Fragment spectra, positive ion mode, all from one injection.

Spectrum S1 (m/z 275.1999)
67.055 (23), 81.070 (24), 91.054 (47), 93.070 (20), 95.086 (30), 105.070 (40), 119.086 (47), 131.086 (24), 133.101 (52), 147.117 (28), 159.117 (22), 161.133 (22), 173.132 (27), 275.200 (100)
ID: Ion formula C18H27O2+; adduct and structure open. Class: Fatty Acyls. Retention time: 4.0 min.
Peak formulas, by exact mass: 67.055 C5H7+ | 81.070 C6H9+ (C12H18O2 lost) | 91.054 C7H7+ (C11H20O2 lost) | 93.070 C7H9+ (C11H18O2 lost) | 95.086 C7H11+ (C11H16O2 lost) | 105.070 C8H9+ (C10H18O2 lost) | 119.086 C9H11+ (C9H16O2 lost) | 131.086 C10H11+ (C8H16O2 lost) | 133.101 C10H13+ (C8H14O2 lost) | 147.117 C11H15+ (C7H12O2 lost) | 159.117 C12H15+ (C6H12O2 lost) | 161.133 C12H17+ (C6H10O2 lost) | 173.132 C13H17+ (C5H10O2 lost) | 275.200 precursor

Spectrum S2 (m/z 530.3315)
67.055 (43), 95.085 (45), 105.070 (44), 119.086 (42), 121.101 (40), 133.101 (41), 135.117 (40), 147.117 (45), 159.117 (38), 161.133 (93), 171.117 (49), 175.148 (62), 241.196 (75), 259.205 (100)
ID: Ion C27H48NO9+, likely [M+NH4]+ of C27H44O9; structure open. Retention time: 4.0 min.
Peak formulas, by exact mass: 67.055 C5H7+ | 95.085 C7H11+ | 105.070 C8H9+ | 119.086 C9H11+ | 121.101 C9H13+ | 133.101 C10H13+ | 135.117 C10H15+ | 147.117 C11H15+ | 159.117 C12H15+ | 161.133 C12H17+ | 171.117 C13H15+ | 175.148 C13H19+ | 241.196 C18H25+ | 259.205 C18H27O+

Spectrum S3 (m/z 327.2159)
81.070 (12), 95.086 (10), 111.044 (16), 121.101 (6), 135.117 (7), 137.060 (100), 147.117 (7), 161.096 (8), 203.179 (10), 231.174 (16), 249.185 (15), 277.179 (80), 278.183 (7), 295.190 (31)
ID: Ion C18H31O5+, likely [M+H]+ of C18H30O5; structure open. Retention time: 4.0 min.
Possible structures for C18H30O5 [M+H]+ (probability): 11-(2-methoxy-3,4-dimethyl-5-oxofuran-2-yl)undecanoic acid, COC1(CCCCCCCCCCC(=O)O)OC(=O)C(C)=C1C, p=0.41 | COC(=O)CCCCCCCCCCC1(O)OC(=O)C(C)=C1C, p=0.11 | other, p=0.48
Peak formulas, by exact mass: 81.070 C6H9+ | 95.086 C7H11+ | 111.044 C6H7O2+ | 121.101 C9H13+ | 135.117 C10H15+ (C8H16O5 lost) | 137.060 C8H9O2+ (C10H22O3 lost) | 147.117 C11H15+ (C7H16O5 lost) | 161.096 C11H13O+ (C7H18O4 lost) | 203.179 C15H23+ (C3H8O5 lost) | 231.174 C16H23O+ (C2H8O4 lost) | 249.185 C16H25O2+ (C2H6O3 lost) | 277.179 C17H25O3+ (CH6O2 lost) | 295.190 C17H27O4+ (CH4O lost)

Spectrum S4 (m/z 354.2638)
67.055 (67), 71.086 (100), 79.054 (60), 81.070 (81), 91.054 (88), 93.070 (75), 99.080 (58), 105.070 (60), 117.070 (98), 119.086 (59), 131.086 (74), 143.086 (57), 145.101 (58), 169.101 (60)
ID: Ion C20H36NO4+, likely [M+NH4]+ of C20H32O4; structure open. Retention time: 4.0 min.
Peak formulas, by exact mass: 67.055 C5H7+ | 71.086 C5H11+ | 79.054 C6H7+ | 81.070 C6H9+ | 91.054 C7H7+ | 93.070 C7H9+ | 99.080 C6H11O+ | 105.070 C8H9+ | 117.070 C9H9+ | 119.086 C9H11+ | 131.086 C10H11+ | 143.086 C11H11+ | 145.101 C11H13+ | 169.101 C13H13+ (C7H23NO4 lost)

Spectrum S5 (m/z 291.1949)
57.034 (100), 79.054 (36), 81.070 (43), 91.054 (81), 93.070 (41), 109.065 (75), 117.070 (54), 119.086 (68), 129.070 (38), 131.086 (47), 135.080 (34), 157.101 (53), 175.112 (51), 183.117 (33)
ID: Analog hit: nandrolone | CC12CCC3C4=C(CCC3C1CCC2O)CC(=O)CC4 | [M+H]+ | delta +15.9949 | +O. 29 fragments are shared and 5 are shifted. Ion C18H27O3+, neutral C18H26O3. The formula is firmer than the structure. Retention time: 4.1 min.
Peak formulas, by exact mass: 79.054 C6H7+ | 81.070 C6H9+ | 91.054 C7H7+ | 93.070 C7H9+ (C11H18O3 lost) | 109.065 C7H9O+ (C11H18O2 lost) | 117.070 C9H9+ (C9H18O3 lost) | 119.086 C9H11+ (C9H16O3 lost) | 129.070 C10H9+ (C8H18O3 lost) | 131.086 C10H11+ (C8H16O3 lost) | 135.080 C9H11O+ (C9H16O2 lost) | 157.101 C12H13+ (C6H14O3 lost) | 175.112 C12H15O+ (C6H12O2 lost)

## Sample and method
Source given for the study: environmental samples
MS platform: Q Exactive
Preparation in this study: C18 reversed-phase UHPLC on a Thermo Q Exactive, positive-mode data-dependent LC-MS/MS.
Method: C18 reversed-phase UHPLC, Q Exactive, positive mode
Study: EMP 500 Metabolomics
MassIVE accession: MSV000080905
